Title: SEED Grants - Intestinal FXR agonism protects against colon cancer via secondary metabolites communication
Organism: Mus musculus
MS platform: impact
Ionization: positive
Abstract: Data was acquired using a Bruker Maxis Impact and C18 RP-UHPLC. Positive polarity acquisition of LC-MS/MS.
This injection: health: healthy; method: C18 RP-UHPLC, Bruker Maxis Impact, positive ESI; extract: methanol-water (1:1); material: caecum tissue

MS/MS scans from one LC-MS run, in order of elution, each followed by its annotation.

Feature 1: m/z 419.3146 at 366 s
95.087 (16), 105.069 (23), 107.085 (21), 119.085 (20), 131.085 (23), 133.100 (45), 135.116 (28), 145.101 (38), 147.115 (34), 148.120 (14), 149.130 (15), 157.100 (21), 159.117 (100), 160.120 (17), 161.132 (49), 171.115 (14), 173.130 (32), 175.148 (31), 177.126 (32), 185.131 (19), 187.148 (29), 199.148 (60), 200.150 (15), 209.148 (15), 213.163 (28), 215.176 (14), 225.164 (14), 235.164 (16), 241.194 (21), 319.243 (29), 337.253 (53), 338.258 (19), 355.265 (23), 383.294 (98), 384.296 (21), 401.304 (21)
Level 3: related to the [M+H-H2O]+ ion of 3a,4b,7a-trihydroxy-5b-cholanoic acid, CC(CCC(=O)O)C1CCC2C3C(O)CC4C(O)C(O)CCC4(C)C3CCC12C, with +C2H4 (+28.0313 Da). (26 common, 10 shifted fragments) That gives C26H43O4+. The scaffold is a hypothesis.

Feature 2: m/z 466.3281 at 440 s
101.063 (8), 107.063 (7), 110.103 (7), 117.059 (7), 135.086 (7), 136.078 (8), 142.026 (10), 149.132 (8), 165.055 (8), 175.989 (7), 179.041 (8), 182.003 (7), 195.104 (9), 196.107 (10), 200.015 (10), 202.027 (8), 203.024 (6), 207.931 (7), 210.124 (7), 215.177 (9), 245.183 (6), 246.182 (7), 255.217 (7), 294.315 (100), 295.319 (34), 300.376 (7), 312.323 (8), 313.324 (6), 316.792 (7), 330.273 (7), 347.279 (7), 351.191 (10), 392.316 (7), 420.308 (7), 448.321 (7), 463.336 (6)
The ion is C23H49NO6P+.

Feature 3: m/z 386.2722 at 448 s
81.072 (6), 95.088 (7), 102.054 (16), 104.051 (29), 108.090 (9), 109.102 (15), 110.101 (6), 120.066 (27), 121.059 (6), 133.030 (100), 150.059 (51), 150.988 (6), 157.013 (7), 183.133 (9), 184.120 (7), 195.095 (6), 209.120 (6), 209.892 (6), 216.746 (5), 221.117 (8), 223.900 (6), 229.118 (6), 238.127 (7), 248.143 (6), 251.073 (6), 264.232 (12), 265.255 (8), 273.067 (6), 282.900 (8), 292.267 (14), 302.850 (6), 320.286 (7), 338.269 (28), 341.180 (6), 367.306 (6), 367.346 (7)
The ion is C21H40NO3S+. Likely class: Carboxylic acids and derivatives.

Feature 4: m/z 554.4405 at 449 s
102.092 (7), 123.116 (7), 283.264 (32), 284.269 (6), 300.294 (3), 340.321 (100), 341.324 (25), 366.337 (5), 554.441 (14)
The ion is C32H60NO6+.

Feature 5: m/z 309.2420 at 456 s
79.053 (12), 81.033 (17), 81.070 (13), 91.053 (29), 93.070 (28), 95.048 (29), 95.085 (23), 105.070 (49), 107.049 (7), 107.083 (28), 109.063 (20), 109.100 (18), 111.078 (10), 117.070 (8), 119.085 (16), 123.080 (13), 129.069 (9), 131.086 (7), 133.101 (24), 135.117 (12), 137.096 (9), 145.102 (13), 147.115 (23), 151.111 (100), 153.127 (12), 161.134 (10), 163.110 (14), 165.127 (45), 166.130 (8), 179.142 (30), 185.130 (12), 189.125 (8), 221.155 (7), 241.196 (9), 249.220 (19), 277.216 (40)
Likely formula C19H32O3 ([M+H]+, ion C19H33O3+).

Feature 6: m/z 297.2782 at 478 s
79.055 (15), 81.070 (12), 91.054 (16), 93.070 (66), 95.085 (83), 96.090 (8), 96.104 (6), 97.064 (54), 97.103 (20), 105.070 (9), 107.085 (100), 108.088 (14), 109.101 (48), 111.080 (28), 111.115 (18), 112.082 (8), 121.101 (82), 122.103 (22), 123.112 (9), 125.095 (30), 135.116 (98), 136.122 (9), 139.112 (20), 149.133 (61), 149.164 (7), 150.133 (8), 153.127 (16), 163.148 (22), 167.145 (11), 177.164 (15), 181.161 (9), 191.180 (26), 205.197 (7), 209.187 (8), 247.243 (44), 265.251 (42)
The ion is C19H37O2+.
